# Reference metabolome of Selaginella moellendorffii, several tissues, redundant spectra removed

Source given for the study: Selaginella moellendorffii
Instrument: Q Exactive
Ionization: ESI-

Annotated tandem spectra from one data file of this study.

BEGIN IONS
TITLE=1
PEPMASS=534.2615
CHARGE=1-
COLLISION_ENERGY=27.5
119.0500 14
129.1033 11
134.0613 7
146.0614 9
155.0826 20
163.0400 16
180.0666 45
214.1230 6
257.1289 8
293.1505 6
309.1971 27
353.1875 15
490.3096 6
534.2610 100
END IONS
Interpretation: Composition C30H36N3O6-; not identified further. (p = 0.96).
Peaks: 119.0500 C8H7O- | 129.1033 C6H13N2O- | 134.0613 C8H8NO- | 146.0614 C9H8NO- | 155.0826 C7H11N2O2- | 163.0400 C9H7O3- | 180.0666 C9H10NO3- | 293.1505 C15H21N2O4- | 309.1971 C20H25N2O- | 353.1875 C21H25N2O3- | 534.2610 C30H36N3O6- precursor

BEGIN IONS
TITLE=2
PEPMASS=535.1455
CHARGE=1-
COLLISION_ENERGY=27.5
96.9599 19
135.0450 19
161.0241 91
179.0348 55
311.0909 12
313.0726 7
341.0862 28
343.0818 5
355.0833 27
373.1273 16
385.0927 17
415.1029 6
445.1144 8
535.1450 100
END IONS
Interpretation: C25H27O13-; most likely C25H28O13 as [M-H]-. No structure assigned. (p = 0.96).
Peaks: 135.0450 C8H7O2- | 161.0241 C9H5O3- | 179.0348 C9H7O4- | 313.0726 C17H13O6- | 343.0818 C18H15O7- | 355.0833 C19H15O7- | 385.0927 C20H17O8- | 415.1029 C21H19O9- | 445.1144 C22H21O10- (loss of C3H6O3) | 535.1450 C25H27O13- precursor

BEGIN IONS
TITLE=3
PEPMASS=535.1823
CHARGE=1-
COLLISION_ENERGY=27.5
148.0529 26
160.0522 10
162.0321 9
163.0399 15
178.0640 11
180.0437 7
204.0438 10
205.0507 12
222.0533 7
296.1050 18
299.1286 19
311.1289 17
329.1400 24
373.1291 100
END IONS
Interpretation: C26H31O12-; most likely C26H32O12 as [M-H]-. No structure assigned. (p = 0.99).
Peaks: 148.0529 C9H8O2-• | 163.0399 C9H7O3- | 178.0640 C10H10O3-• | 204.0438 C11H8O4-• | 205.0507 C11H9O4- | 296.1050 C18H16O4-• | 299.1286 C18H19O4- | 311.1289 C19H19O4- | 329.1400 C19H21O5- | 373.1291 C20H21O7-

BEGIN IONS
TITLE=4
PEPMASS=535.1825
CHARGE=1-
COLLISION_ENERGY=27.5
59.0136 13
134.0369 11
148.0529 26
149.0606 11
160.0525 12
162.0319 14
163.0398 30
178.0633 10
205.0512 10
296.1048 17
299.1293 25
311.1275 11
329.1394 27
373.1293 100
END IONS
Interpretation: C26H31O12-; most likely C26H32O12 as [M-H]-. No structure assigned. (p = 1.00).
Peaks: 59.0136 C2H3O2- | 134.0369 C8H6O2-• | 148.0529 C9H8O2-• | 149.0606 C9H9O2- | 160.0525 C10H8O2-• | 162.0319 C9H6O3-• | 163.0398 C9H7O3- | 178.0633 C10H10O3-• | 205.0512 C11H9O4- | 299.1293 C18H19O4- | 329.1394 C19H21O5- | 373.1293 C20H21O7-

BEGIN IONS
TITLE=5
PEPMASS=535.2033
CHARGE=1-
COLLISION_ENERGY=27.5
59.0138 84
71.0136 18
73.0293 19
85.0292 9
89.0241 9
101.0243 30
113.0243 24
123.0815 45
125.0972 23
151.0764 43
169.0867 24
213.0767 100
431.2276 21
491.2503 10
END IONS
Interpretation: C23H35O14-; most likely C23H36O14 as [M-H]-. No structure assigned. Likely class: Prenol lipids. (p = 0.98).
Peaks: 59.0138 C2H3O2- | 71.0136 C3H3O2- | 73.0293 C3H5O2- | 85.0292 C4H5O2- | 89.0241 C3H5O3- | 101.0243 C4H5O3- | 113.0243 C5H5O3- | 123.0815 C8H11O- | 125.0972 C8H13O- | 151.0764 C9H11O2- | 169.0867 C9H13O3- | 213.0767 C10H13O5-
Ranked candidates for C23H36O14 [M-H]-: CCC1OC(OC2OC=C(C(=O)O)C3CC(O)C(C)C23)C(O)C(OC2OC(CO)C(O)C(O)C2O)C1O (in silico) (8%) | CCC1OC(OC2OC=C(C(=O)O)C3CC(O)C(C)C23)C(O)C(O)C1OC1OC(CO)C(O)C(O)C1O (in silico) (8%) | CC1C(OC2OC=C(C(=O)O)C3CC(O)C(C)C23)OC(CO)C(O)C1OC1OC(CO)C(O)C(O)C1O (in silico) (4%) | CCC1OC(OC2OC=C(C(=O)O)C3CC(O)C(C)C23)C(OC2OC(CO)C(O)C(O)C2O)C(O)C1O (in silico) (3%) | something else (77%)

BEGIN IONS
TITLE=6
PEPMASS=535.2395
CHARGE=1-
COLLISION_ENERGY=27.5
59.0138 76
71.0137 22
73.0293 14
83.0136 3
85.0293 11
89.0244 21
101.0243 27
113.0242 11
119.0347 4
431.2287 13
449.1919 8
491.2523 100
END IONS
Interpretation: Formula only (level 4): ion C24H39O13-; adduct uncertain.
Peaks: 59.0138 C2H3O2- | 71.0137 C3H3O2- | 73.0293 C3H5O2- | 85.0293 C4H5O2- | 89.0244 C3H5O3- | 101.0243 C4H5O3- | 113.0242 C5H5O3- | 431.2287 C21H35O9- | 491.2523 C23H39O11- (loss of CO2)

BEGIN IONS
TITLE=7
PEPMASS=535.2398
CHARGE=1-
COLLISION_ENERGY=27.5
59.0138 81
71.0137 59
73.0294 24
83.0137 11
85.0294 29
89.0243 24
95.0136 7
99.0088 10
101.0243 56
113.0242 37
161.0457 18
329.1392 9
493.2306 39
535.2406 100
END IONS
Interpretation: Composition C24H39O13-; not identified further. (p = 0.99).
Peaks: 59.0138 C2H3O2- | 71.0137 C3H3O2- | 73.0294 C3H5O2- | 83.0137 C4H3O2- | 85.0294 C4H5O2- | 89.0243 C3H5O3- | 95.0136 C5H3O2- | 99.0088 C4H3O3- | 101.0243 C4H5O3- | 113.0242 C5H5O3- | 161.0457 C6H9O5- | 493.2306 C22H37O12- (loss of C2H2O) | 535.2406 C24H39O13- precursor

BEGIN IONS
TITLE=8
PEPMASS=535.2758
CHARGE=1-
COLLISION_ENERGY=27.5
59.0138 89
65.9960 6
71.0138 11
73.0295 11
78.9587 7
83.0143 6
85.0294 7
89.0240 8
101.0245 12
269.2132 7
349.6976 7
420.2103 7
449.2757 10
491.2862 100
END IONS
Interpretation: C25H43O12-; most likely C25H44O12 as [M-H]-. No structure assigned. (p = 0.94).
Peaks: 59.0138 C2H3O2- | 71.0138 C3H3O2- | 73.0295 C3H5O2- | 83.0143 C4H3O2- | 85.0294 C4H5O2- | 89.0240 C3H5O3- | 101.0245 C4H5O3- | 269.2132 C16H29O3- | 449.2757 C22H41O9- (loss of C3H2O3) | 491.2862 C24H43O10- (loss of CO2)

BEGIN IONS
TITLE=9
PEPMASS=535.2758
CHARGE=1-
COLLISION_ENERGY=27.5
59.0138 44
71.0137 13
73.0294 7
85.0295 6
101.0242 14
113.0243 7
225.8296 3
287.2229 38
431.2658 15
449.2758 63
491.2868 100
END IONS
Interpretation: Composition C25H43O12-; not identified further. Likely class: Fatty Acyls. (p = 0.99).
Peaks: 59.0138 C2H3O2- | 71.0137 C3H3O2- | 73.0294 C3H5O2- | 85.0295 C4H5O2- | 101.0242 C4H5O3- | 113.0243 C5H5O3- | 287.2229 C16H31O4- | 431.2658 C22H39O8- | 449.2758 C22H41O9- (loss of C3H2O3) | 491.2868 C24H43O10- (loss of CO2)

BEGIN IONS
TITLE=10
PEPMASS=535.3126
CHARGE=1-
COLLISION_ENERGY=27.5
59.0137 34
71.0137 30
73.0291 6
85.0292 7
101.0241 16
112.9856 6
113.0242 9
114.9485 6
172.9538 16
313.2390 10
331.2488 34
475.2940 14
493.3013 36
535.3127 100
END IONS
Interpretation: Composition C26H47O11-; not identified further. (p = 1.00).
Peaks: 59.0137 C2H3O2- | 71.0137 C3H3O2- | 73.0291 C3H5O2- | 85.0292 C4H5O2- | 101.0241 C4H5O3- | 113.0242 C5H5O3- | 313.2390 C18H33O4- | 331.2488 C18H35O5- | 493.3013 C24H45O10- (loss of C2H2O) | 535.3127 C26H47O11- precursor

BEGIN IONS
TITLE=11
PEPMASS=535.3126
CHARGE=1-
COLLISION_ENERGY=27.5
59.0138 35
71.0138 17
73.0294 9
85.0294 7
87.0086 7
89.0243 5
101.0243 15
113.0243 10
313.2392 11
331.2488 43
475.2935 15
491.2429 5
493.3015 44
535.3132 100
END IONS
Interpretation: Composition C26H47O11-; not identified further. (p = 1.00).
Peaks: 59.0138 C2H3O2- | 71.0138 C3H3O2- | 73.0294 C3H5O2- | 85.0294 C4H5O2- | 87.0086 C3H3O3- | 89.0243 C3H5O3- | 101.0243 C4H5O3- | 113.0243 C5H5O3- | 313.2392 C18H33O4- | 331.2488 C18H35O5- | 475.2935 C24H43O9- (loss of C2H4O2) | 493.3015 C24H45O10- (loss of C2H2O) | 535.3132 C26H47O11- precursor

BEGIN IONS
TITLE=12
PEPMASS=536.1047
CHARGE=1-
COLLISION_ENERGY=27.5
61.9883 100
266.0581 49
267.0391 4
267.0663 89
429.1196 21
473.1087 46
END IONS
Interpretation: The ion is best explained as C23H22NO14-.
Peaks: 266.0581 C16H10O4-• | 267.0663 C16H11O4- | 429.1196 C22H21O9-

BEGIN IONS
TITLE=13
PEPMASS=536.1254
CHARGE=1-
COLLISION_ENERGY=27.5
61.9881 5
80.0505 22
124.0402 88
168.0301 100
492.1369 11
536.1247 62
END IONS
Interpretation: Tentative composition C20H26NO16-. (p = 0.52).
Peaks: 80.0505 C5H6N- | 124.0402 C6H6NO2- | 168.0301 C7H6NO4- | 492.1369 C19H26NO14- (loss of CO2) | 536.1247 C20H26NO16- precursor

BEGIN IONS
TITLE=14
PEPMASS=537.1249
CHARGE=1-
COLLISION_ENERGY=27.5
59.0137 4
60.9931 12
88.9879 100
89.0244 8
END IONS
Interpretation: Tentative composition C24H25O14-. (p = 0.87).
Peaks: 60.9931 CHO3- | 88.9879 C2HO4- | 89.0244 C3H5O3-

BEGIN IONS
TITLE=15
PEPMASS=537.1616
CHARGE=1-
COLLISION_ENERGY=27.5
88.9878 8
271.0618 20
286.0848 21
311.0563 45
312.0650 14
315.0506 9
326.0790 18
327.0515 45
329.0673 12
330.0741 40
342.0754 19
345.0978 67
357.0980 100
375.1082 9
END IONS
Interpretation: C25H29O13-; most likely C25H30O13 as [M-H]-. No structure assigned. (p = 0.99).
Peaks: 88.9878 C2HO4- | 271.0618 C15H11O5- | 286.0848 C16H14O5-• | 311.0563 C17H11O6- | 312.0650 C17H12O6-• | 315.0506 C16H11O7- | 327.0515 C17H11O7- | 329.0673 C17H13O7- | 330.0741 C17H14O7-• | 342.0754 C18H14O7-• | 345.0978 C18H17O7- | 357.0980 C19H17O7- | 375.1082 C19H19O8-

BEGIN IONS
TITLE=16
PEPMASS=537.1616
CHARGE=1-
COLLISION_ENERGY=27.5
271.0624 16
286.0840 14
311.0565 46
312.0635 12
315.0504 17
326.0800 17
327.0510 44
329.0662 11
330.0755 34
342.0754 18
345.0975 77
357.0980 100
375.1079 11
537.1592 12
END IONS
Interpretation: C25H29O13-; most likely C25H30O13 as [M-H]-. No structure assigned. (p = 0.99).
Peaks: 271.0624 C15H11O5- | 311.0565 C17H11O6- | 312.0635 C17H12O6-• | 326.0800 C18H14O6-• | 327.0510 C17H11O7- | 329.0662 C17H13O7- | 330.0755 C17H14O7-• | 342.0754 C18H14O7-• | 345.0975 C18H17O7- | 357.0980 C19H17O7- | 375.1079 C19H19O8- | 537.1592 C25H29O13- precursor

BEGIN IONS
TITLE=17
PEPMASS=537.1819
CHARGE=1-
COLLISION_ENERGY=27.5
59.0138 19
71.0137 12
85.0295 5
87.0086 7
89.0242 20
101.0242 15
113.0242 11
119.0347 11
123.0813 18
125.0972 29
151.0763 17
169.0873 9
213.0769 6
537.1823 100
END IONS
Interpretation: C22H33O15-; most likely C22H34O15 as [M-H]-. No structure assigned. (p = 0.99).
Peaks: 59.0138 C2H3O2- | 71.0137 C3H3O2- | 85.0295 C4H5O2- | 87.0086 C3H3O3- | 89.0242 C3H5O3- | 101.0242 C4H5O3- | 113.0242 C5H5O3- | 119.0347 C4H7O4- | 123.0813 C8H11O- | 125.0972 C8H13O- | 151.0763 C9H11O2- | 169.0873 C9H13O3- | 213.0769 C10H13O5- | 537.1823 C22H33O15- precursor

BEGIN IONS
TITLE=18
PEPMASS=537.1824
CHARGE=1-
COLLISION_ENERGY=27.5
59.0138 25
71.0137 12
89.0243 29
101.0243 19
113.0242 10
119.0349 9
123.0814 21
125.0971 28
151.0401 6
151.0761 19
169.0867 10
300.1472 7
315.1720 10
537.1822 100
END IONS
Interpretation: C22H33O15-; most likely C22H34O15 as [M-H]-. No structure assigned. (p = 0.99).
Peaks: 59.0138 C2H3O2- | 71.0137 C3H3O2- | 89.0243 C3H5O3- | 101.0243 C4H5O3- | 113.0242 C5H5O3- | 119.0349 C4H7O4- | 123.0814 C8H11O- | 125.0971 C8H13O- | 151.0401 C8H7O3- | 151.0761 C9H11O2- | 169.0867 C9H13O3- | 537.1822 C22H33O15- precursor

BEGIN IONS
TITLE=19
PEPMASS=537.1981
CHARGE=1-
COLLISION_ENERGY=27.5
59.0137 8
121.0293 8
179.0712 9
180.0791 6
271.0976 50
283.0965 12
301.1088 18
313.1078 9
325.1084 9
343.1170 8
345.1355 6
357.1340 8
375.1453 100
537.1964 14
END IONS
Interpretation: C26H33O12-; most likely C26H34O12 as [M-H]-. No structure assigned. (p = 0.99).
Peaks: 59.0137 C2H3O2- | 121.0293 C7H5O2- | 179.0712 C10H11O3- | 271.0976 C16H15O4- | 301.1088 C17H17O5- | 313.1078 C18H17O5- | 325.1084 C19H17O5- | 345.1355 C19H21O6- | 357.1340 C20H21O6- | 375.1453 C20H23O7- | 537.1964 C26H33O12- precursor

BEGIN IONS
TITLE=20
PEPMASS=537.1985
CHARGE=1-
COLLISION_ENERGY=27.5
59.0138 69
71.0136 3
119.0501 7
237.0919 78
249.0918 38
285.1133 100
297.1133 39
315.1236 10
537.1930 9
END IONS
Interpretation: Composition C26H33O12-; not identified further. (p = 0.96).
Peaks: 59.0138 C2H3O2- | 119.0501 C8H7O- | 237.0919 C16H13O2- | 249.0918 C17H13O2- | 285.1133 C17H17O4- | 297.1133 C18H17O4- | 315.1236 C18H19O5- | 537.1930 C26H33O12- precursor
